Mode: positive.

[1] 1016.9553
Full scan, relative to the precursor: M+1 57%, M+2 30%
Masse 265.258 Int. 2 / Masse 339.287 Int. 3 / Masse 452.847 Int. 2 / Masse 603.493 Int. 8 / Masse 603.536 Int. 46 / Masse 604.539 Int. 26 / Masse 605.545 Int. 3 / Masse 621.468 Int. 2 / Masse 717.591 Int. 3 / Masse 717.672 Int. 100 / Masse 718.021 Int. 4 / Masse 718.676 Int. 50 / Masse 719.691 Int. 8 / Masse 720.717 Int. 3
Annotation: [M+NH4]+ of TG 62:2, C65H122O6 (rule-based lipid annotation). RT = 11.8 min CE 20.
Annotated peaks: 603.536 C39H71O4+ | 719.691 C47H91O4+

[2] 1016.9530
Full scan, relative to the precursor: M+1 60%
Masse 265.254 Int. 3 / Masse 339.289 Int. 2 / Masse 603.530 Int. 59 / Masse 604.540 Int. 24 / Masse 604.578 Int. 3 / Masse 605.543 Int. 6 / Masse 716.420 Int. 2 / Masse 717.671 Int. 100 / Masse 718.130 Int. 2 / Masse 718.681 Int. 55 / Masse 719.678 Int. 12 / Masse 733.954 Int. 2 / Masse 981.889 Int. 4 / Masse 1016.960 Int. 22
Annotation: Lipid: TG 62:2 (C65H122O6, [M+NH4]+). RT = 11.9 min CE 20.
Annotated peaks: 604.540 C39H72O4+• | 1016.960 C65H126NO6+ precursor

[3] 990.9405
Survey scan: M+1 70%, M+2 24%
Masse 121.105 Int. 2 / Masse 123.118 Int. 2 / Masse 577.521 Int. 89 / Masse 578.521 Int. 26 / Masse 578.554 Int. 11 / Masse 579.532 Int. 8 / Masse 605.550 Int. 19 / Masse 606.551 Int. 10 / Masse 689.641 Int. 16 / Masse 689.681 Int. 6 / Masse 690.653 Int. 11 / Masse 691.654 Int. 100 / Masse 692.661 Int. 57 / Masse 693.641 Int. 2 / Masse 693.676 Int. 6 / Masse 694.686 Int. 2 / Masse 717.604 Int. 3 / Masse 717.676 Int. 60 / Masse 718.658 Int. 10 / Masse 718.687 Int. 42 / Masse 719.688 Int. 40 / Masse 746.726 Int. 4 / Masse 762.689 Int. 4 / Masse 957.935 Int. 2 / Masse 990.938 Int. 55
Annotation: Lipid: TG 60:1 (C63H120O6, [M+NH4]+). RT = 11.8 min CE 20.
Annotated peaks: 577.521 C37H69O4+ | 578.554 C37H72NO3+ | 579.532 C37H71O4+ | 605.550 C39H73O4+ | 689.641 C45H85O4+ | 689.681 C46H89O3+ | 693.676 C45H89O4+ | 717.676 C47H89O4+ | 719.688 C47H91O4+ | 990.938 C63H124NO6+ precursor

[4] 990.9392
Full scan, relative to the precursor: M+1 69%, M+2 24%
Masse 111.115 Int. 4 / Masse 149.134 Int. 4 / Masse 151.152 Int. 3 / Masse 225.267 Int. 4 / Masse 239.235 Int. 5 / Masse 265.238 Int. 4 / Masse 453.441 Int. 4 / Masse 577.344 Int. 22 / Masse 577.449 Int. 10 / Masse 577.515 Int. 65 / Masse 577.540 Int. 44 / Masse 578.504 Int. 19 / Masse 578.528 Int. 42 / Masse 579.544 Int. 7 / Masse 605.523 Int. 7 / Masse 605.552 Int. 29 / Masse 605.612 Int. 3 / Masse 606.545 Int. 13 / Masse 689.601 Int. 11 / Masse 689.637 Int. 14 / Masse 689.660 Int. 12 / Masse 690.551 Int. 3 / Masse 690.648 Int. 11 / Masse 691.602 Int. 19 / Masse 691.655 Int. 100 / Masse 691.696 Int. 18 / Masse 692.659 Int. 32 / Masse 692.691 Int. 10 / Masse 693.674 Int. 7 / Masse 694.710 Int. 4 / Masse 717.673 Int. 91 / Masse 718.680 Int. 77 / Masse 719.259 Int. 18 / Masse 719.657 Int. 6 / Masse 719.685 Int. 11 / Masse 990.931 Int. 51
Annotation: The ion is best explained as C63H124NO6+. RT = 11.9 min CE 20.
Annotated peaks: 605.552 C39H73O4+ | 606.545 C38H72NO4+ | 691.696 C46H91O3+ | 692.691 C45H90NO3+ | 693.674 C45H89O4+ | 717.673 C47H89O4+ | 719.657 C46H87O5+ | 990.931 C63H124NO6+ precursor

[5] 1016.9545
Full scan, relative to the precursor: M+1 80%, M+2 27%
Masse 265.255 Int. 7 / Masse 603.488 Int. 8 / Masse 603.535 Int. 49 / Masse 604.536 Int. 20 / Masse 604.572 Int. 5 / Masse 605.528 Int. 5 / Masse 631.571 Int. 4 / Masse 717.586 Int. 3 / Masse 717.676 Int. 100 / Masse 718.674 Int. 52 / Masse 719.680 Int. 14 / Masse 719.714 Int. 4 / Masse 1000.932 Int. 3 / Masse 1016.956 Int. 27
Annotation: The ion is C65H126NO6+. Likely class: Glycerolipids. Confidence 0.99. RT = 11.9 min CE 20.
Annotated peaks: 603.535 C39H71O4+ | 717.676 C47H89O4+ | 718.674 C46H88NO4+ | 1016.956 C65H126NO6+ precursor

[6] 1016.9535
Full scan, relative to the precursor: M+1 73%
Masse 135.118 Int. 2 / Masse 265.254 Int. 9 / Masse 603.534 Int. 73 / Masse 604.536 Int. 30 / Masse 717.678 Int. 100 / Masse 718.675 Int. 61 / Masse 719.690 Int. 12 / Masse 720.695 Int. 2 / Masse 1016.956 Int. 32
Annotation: triacylglycerol; TG 62:2; C65H122O6; [M+NH4]+. RT = 11.9 min CE 20.
Annotated peaks: 265.254 C18H33O+ | 603.534 C39H71O4+ | 717.678 C47H89O4+ | 719.690 C47H91O4+ | 1016.956 C65H126NO6+ precursor

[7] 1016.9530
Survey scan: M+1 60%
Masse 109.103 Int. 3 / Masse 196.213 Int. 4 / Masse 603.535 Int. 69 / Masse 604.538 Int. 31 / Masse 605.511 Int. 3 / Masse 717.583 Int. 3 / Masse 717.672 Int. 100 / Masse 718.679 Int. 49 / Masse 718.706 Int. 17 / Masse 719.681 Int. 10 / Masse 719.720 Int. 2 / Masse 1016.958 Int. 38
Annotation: [M+NH4]+ of TG 62:2, C65H122O6 (rule-based lipid annotation). Sum composition; the individual chains are not resolved. RT = 11.9 min CE 20.
Annotated peaks: 603.535 C39H71O4+ | 717.672 C47H89O4+ | 718.706 C47H92NO3+ | 1016.958 C65H126NO6+ precursor

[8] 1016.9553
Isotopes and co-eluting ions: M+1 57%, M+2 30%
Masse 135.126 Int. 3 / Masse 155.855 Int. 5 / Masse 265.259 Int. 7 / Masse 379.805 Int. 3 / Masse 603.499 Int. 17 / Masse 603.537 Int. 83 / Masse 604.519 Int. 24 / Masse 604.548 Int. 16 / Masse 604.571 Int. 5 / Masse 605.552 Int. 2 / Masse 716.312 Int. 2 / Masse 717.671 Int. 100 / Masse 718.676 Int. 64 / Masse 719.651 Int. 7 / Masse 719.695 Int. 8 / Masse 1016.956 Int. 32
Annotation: Lipid: TG 62:2 (C65H122O6, [M+NH4]+). RT = 11.8 min CE 20.
Annotated peaks: 603.537 C39H71O4+ | 1016.956 C65H126NO6+ precursor

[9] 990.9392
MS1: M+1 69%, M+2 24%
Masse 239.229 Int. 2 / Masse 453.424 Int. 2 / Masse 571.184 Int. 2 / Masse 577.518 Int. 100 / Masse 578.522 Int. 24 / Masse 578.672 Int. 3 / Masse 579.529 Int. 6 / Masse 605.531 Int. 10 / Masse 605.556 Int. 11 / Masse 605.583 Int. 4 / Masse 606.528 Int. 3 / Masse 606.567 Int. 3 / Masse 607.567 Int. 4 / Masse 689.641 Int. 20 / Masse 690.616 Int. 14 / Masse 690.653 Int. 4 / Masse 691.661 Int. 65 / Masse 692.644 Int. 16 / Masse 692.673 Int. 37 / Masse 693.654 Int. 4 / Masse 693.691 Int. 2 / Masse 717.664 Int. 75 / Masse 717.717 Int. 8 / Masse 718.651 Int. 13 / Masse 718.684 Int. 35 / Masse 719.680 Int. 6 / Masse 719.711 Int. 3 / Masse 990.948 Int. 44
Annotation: The ion is C63H124NO6+. Likely class: Glycerolipids. Confidence 0.99. RT = 11.9 min CE 20.
Annotated peaks: 577.518 C37H69O4+ | 689.641 C45H85O4+ | 690.616 C44H82O5+• | 691.661 C45H87O4+ | 717.664 C46H87NO4+• | 718.651 C46H86O5+• | 990.948 C63H124NO6+ precursor

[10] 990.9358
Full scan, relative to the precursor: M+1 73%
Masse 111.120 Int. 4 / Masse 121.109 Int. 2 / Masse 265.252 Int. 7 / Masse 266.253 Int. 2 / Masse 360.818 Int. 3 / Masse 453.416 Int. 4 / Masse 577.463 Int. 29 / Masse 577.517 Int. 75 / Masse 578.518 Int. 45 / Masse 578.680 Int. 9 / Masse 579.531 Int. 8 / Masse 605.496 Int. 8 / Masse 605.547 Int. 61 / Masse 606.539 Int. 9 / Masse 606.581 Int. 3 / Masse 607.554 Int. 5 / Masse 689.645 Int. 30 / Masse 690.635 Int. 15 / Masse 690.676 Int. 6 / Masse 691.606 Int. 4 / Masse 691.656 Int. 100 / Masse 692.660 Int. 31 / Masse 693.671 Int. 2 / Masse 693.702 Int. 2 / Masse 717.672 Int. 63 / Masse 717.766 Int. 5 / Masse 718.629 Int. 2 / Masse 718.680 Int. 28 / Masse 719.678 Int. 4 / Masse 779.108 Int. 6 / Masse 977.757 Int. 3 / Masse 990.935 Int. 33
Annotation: triacylglycerol; TG 60:1; C63H120O6; [M+NH4]+. RT = 11.8 min CE 20.
Annotated peaks: 265.252 C18H33O+ | 577.517 C37H69O4+ | 605.547 C39H73O4+ | 689.645 C45H85O4+ | 690.676 C45H88NO3+ | 691.656 C45H87O4+ | 717.672 C47H89O4+ | 990.935 C63H124NO6+ precursor

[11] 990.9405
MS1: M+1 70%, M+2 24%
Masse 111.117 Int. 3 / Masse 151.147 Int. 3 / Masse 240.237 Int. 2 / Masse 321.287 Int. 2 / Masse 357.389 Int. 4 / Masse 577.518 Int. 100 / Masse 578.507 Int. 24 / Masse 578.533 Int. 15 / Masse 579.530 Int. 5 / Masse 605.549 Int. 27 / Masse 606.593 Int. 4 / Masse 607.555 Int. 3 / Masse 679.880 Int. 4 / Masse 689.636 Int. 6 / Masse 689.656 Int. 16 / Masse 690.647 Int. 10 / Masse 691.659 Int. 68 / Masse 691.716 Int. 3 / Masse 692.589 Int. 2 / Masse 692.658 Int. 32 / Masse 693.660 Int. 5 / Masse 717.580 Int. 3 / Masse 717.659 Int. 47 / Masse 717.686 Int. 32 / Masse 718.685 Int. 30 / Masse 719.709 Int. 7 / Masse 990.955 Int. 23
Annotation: The ion is C63H124NO6+. Likely class: Glycerolipids. Confidence 0.99. RT = 11.8 min CE 20.
Annotated peaks: 577.518 C37H69O4+ | 605.549 C39H73O4+ | 691.659 C45H87O4+ | 692.658 C44H86NO4+ | 717.659 C46H87NO4+•

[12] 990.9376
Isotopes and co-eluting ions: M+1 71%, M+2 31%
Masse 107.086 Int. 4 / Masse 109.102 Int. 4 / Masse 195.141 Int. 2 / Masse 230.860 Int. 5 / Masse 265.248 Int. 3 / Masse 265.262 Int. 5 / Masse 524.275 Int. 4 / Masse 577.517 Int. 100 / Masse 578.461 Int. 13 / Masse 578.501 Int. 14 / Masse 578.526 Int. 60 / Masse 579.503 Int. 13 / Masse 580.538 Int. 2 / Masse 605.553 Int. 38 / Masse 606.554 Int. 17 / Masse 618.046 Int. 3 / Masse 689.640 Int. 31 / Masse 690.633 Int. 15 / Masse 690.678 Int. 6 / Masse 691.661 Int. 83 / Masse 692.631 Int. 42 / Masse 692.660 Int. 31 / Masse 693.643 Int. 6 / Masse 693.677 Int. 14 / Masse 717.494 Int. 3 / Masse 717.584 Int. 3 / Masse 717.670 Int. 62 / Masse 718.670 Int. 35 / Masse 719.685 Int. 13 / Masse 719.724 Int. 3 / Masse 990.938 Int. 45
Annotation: The ion is C63H124NO6+. Likely class: Glycerolipids. Confidence 0.99. RT = 11.8 min CE 20.
Annotated peaks: 107.086 C8H11+ | 577.517 C37H69O4+ | 605.553 C39H73O4+ | 690.678 C45H88NO3+ | 691.661 C45H87O4+ | 693.677 C45H89O4+ | 718.670 C46H88NO4+ | 990.938 C63H124NO6+ precursor

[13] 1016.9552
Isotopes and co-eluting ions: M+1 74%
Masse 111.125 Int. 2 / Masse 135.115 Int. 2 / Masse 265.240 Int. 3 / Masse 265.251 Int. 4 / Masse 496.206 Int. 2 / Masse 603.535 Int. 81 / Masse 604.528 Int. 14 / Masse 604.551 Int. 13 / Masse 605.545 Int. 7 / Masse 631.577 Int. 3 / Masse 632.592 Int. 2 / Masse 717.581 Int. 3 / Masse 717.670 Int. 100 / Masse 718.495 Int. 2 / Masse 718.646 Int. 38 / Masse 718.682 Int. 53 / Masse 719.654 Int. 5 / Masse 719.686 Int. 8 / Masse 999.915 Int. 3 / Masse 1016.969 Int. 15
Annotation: Level 3: TG 62:2 | C65H122O6 | [M+NH4]+. RT = 11.9 min CE 20.
Annotated peaks: 603.535 C39H71O4+ | 604.528 C38H70NO4+ | 604.551 C35H74NO6+ | 718.646 C46H86O5+• | 719.654 C46H87O5+ | 1016.969 C65H126NO6+ precursor

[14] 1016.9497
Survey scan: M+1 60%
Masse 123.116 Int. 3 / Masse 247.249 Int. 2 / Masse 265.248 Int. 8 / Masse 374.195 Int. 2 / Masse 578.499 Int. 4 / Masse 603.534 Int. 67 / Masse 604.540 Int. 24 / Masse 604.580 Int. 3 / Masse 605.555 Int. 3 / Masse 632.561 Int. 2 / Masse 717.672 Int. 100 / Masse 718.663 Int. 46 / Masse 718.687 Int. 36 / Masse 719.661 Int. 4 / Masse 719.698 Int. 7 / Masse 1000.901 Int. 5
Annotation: Likely formula C65H122O6 ([M+NH4]+, ion C65H126NO6+). Likely class: Glycerolipids. Confidence 0.98. RT = 11.9 min CE 20.
Annotated peaks: 603.534 C39H71O4+ | 717.672 C47H89O4+

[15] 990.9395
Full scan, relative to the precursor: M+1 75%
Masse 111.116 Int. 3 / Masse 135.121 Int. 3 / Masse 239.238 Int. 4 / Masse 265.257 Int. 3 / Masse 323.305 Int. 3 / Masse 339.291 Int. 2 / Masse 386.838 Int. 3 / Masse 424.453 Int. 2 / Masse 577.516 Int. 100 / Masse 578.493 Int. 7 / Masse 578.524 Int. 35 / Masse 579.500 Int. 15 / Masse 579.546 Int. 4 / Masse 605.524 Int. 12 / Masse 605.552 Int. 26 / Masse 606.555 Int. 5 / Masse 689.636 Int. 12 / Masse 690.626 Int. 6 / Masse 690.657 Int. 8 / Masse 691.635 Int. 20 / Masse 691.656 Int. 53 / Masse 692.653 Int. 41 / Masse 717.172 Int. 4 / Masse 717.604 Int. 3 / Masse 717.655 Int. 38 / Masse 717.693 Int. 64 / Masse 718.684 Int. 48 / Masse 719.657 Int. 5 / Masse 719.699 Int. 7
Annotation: The ion is C63H124NO6+. Likely class: Glycerolipids. Confidence 0.99. RT = 11.9 min CE 20.
Annotated peaks: 577.516 C37H69O4+ | 579.500 C36H67O5+ | 605.552 C39H73O4+ | 691.656 C45H87O4+ | 692.653 C44H86NO4+ | 719.657 C46H87O5+

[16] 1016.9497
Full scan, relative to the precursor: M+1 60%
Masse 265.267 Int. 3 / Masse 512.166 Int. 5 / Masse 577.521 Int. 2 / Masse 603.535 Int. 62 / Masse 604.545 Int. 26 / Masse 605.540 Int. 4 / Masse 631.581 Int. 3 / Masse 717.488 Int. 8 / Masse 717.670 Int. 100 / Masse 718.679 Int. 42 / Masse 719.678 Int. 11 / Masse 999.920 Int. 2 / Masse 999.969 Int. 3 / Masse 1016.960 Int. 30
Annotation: No confident match or formula. RT = 11.8 min CE 20.

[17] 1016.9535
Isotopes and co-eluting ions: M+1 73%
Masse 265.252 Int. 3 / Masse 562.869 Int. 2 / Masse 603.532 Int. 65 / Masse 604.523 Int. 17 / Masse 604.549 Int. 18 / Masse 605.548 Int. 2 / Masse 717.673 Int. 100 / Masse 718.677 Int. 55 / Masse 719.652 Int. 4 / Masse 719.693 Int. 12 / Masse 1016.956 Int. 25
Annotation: triacylglycerol; TG 62:2; C65H122O6; [M+NH4]+. Only the total of carbons and double bonds is known. RT = 11.9 min CE 20.
Annotated peaks: 603.532 C39H71O4+ | 604.549 C35H74NO6+ | 717.673 C47H89O4+ | 719.652 C46H87O5+ | 719.693 C47H91O4+ | 1016.956 C65H126NO6+ precursor

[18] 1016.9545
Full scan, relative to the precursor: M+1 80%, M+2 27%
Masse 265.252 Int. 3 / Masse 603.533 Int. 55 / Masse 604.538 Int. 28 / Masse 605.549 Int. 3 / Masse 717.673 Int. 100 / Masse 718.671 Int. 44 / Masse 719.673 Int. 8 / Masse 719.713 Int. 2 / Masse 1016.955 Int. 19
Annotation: The ion is C65H126NO6+. Likely class: Glycerolipids. Confidence 0.99. RT = 11.9 min CE 20.
Annotated peaks: 603.533 C39H71O4+ | 717.673 C47H89O4+ | 718.671 C46H88NO4+ | 1016.955 C65H126NO6+ precursor

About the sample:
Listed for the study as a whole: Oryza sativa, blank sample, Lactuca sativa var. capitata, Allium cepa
Mass spectrometer: Waters Xevo G2 Q-Tof
Sample metadata: biomaterial provider: National BioResource Project; organism: Oryza rufipogon; tissue: caryopsis; strain: W1866
Study: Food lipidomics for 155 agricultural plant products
